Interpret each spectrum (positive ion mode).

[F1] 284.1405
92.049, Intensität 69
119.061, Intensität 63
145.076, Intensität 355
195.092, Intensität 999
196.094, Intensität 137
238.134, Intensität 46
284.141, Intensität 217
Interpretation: C16H18N3O2+; most likely C16H17N3O2 as [M+H]+. No structure assigned. Likely class: Carboxylic acids and derivatives. Retention time: 217 s.
Candidates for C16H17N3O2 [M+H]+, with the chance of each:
  CC(N=C(Nc1ccccc1)Nc1ccccc1)C(=O)O (in silico) 0.20
  not listed 0.80
Annotated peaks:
  92.049 C6H6N+
  119.061 C7H7N2+
  145.076 C9H9N2+
  195.092 C13H11N2+ (C3H7NO2 lost)
  238.134 C15H16N3+ (CH2O2 lost)
  284.141 precursor

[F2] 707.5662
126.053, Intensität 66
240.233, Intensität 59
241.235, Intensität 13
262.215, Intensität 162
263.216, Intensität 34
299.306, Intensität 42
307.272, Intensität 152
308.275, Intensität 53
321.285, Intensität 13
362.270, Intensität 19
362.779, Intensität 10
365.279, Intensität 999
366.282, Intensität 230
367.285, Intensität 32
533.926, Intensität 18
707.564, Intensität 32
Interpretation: The ion is C38H76N4NaO6+. Likely class: Carboxylic acids and derivatives. Retention time: 354 s.
Annotated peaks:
  240.233 C15H30NO+
  299.306 C18H39N2O+
  707.564 precursor

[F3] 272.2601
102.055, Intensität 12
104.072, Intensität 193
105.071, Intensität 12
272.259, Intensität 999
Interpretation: The ion is C16H34NO2+. Retention time: 372 s.
Candidates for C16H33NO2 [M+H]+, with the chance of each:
  2-(Dodecyldimethylammonio)acetate, CCCCCCCCCCCC[N+](C)(C)CC(=O)[O-] 0.30
  not listed 0.70
Annotated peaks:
  102.055 C4H8NO2+
  104.072 C4H10NO2+
  105.071 C8H9+
  272.259 precursor

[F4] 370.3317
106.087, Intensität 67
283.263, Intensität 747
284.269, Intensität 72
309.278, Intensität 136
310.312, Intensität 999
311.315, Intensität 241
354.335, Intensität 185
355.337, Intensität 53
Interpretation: C22H44NO3+; most likely C22H43NO3 as [M+H]+. No structure assigned. Retention time: 466 s.
Annotated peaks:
  106.087 C4H12NO2+
  283.263 C18H35O2+ (C4H9NO lost)
  309.278 C20H37O2+ (C2H7NO lost)
  310.312 C20H40NO+ (C2H4O2 lost)

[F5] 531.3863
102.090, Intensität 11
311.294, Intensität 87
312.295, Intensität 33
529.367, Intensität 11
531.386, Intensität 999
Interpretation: C27H56NaO8+; most likely C27H56O8 as [M+Na]+. No structure assigned. Likely class: Organooxygen compounds. This ion alone may not settle the call. Retention time: 535 s.
Annotated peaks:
  311.294 C20H39O2+
  531.386 precursor

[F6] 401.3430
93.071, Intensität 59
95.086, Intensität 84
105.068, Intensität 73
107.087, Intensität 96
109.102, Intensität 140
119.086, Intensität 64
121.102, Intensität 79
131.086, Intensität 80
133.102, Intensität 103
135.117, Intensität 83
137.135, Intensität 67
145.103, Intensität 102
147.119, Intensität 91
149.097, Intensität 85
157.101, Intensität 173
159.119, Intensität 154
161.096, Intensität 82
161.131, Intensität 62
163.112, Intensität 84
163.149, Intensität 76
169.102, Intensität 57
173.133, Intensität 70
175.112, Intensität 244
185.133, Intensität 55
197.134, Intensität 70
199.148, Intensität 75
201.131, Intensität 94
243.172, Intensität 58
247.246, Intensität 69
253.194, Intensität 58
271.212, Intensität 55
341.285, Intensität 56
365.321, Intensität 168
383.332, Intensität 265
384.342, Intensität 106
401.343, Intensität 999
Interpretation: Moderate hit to 7-Oxocholesterol, CC(C)CCCC(C)C1CCC2C3C(=O)C=C4CC(O)CCC4(C)C3CCC12C; C27H44O2 as [M+H]+. The formula is firmer than the structure. Ambiguous: Calcidiol (C=C1CCC(O)CC1=CC=C1CCCC2(C)C1CCC2C(C)CCCC(C)(C)O) fits too. Compound class: Steroids and steroid derivatives. Retention time: 641 s.
Annotated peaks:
  93.071 C7H9+
  95.086 C7H11+
  105.068 C8H9+
  107.087 C8H11+
  109.102 C8H13+
  119.086 C9H11+
  121.102 C9H13+
  131.086 C10H11+
  133.102 C10H13+
  135.117 C10H15+
  145.103 C11H13+
  147.119 C11H15+
  149.097 C10H13O+
  157.101 C12H13+
  161.096 C11H13O+
  163.112 C11H15O+
  173.133 C13H17+
  175.112 C12H15O+
  185.133 C14H17+
  197.134 C15H17+
  199.148 C15H19+
  341.285 C24H37O+ (C3H8O lost)
  365.321 C27H41+ (2 H2O lost)
  383.332 C27H43O+ (H2O lost)
  401.343 precursor

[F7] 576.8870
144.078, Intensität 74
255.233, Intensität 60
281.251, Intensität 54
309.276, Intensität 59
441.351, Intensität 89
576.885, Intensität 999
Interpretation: Unknown. Retention time: 649 s.

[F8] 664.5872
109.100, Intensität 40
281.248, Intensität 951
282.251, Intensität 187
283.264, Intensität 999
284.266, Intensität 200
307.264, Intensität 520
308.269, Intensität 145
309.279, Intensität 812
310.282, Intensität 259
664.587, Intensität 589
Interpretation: Ion formula probably C41H78NO5+. Retention time: 678 s.
Annotated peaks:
  109.100 C8H13+
  281.248 C18H33O2+
  283.264 C18H35O2+
  307.264 C20H35O2+
  309.279 C20H37O2+
  664.587 precursor

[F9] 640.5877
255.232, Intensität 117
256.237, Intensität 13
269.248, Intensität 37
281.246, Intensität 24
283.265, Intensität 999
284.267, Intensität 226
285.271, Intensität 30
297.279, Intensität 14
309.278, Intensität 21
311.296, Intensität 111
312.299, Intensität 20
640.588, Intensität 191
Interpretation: Ion formula probably C39H78NO5+. Retention time: 695 s.
Annotated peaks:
  255.232 C16H31O2+
  283.265 C18H35O2+
  311.296 C20H39O2+
  640.588 precursor

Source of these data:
Source given for the study: Homo sapiens
Mass spectrometer: maXis
Material: child mattress dust
Health: no asthma
Project: Mattress Dust
Repository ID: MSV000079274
